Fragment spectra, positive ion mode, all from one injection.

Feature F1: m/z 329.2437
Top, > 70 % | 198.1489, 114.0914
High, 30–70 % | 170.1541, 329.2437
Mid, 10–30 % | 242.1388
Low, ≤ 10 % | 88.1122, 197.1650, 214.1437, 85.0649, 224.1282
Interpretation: The ion is C17H33N2O4+. Elutes at 6.2 min.
Fragment ions: m/z 88.1122 C5H14N+; m/z 114.0914 C6H12NO+; m/z 170.1541 C10H20NO+ loss of C7H13NO3; m/z 197.1650 C11H21N2O+ loss of C6H12O3; m/z 198.1489 C11H20NO2+ loss of C6H13NO2; m/z 242.1388 C12H20NO4+ loss of C5H13N; m/z 329.2437 C17H33N2O4+ precursor

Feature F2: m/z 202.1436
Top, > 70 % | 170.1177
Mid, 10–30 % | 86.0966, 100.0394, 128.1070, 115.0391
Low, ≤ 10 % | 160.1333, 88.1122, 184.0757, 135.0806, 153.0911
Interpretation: The ion is C10H20NO3+. Elutes at 6.2 min.
Fragment ions: m/z 86.0966 C5H12N+ loss of C5H8O3; m/z 100.0394 C4H6NO2+ loss of C6H14O; m/z 115.0391 C5H7O3+ loss of C5H13N; m/z 128.1070 C7H14NO+ loss of C3H6O2; m/z 160.1333 C8H18NO2+ loss of C2H2O; m/z 170.1177 C9H16NO2+ loss of CH4O

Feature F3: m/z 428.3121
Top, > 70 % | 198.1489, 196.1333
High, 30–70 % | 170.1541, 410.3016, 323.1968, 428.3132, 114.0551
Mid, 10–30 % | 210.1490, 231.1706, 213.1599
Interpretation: C22H42N3O5+; most likely C22H41N3O5 as [M+H]+. No structure assigned. Elutes at 6.2 min.
Fragment ions: m/z 114.0551 C5H8NO2+; m/z 170.1541 C10H20NO+; m/z 196.1333 C11H18NO2+; m/z 198.1489 C11H20NO2+; m/z 210.1490 C12H20NO2+; m/z 213.1599 C11H21N2O2+; m/z 231.1706 C11H23N2O3+ loss of C11H19NO2; m/z 410.3016 C22H40N3O4+ loss of H2O; m/z 428.3132 C22H42N3O5+ precursor

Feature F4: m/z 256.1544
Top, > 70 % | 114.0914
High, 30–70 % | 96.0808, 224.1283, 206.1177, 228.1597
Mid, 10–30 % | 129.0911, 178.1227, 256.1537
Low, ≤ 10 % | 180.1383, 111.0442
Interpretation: The ion is C13H22NO4+. Class: Fatty Acyls. Elutes at 6.2 min.
Fragment ions: m/z 96.0808 C6H10N+ loss of C7H12O4; m/z 111.0442 C6H7O2+ loss of C7H15NO2; m/z 114.0914 C6H12NO+ loss of C7H10O3; m/z 129.0911 C7H13O2+ loss of C6H9NO2; m/z 178.1227 C11H16NO+ loss of C2H6O3; m/z 180.1383 C11H18NO+ loss of C2H4O3; m/z 206.1177 C12H16NO2+ loss of CH6O2; m/z 224.1283 C12H18NO3+ loss of CH4O; m/z 228.1597 C12H22NO3+ loss of CO; m/z 256.1537 C13H22NO4+ precursor

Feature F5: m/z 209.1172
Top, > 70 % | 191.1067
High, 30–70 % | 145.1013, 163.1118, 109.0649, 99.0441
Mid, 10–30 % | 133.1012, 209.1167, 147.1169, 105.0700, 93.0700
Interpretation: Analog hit: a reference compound | CC(C(=O)O)=C1CCC2(C)CCC(=O)C(C)C2C1=O | [M+H]+ | delta -56.0262 | -C3H4O. Formula C12H16O3, [M+H]+. The formula is firmer than the structure. Elutes at 6.2 min.
Fragment ions: m/z 93.0700 C7H9+ loss of C5H8O3; m/z 105.0700 C8H9+ loss of C4H8O3; m/z 109.0649 C7H9O+ loss of C5H8O2; m/z 133.1012 C10H13+ loss of C2H4O3; m/z 145.1013 C11H13+ loss of CH2O2 + H2O; m/z 147.1169 C11H15+ loss of CH2O3; m/z 163.1118 C11H15O+ loss of CH2O2; m/z 191.1067 C12H15O2+ loss of H2O; m/z 209.1167 C12H17O3+ precursor

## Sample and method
Source given for the study: environmental samples
MS platform: Q Exactive
Material: reef water dissolved organic matter
Setting: coral reef
Dataset: Moorea2021 Diel PearlJam Recharge
Repository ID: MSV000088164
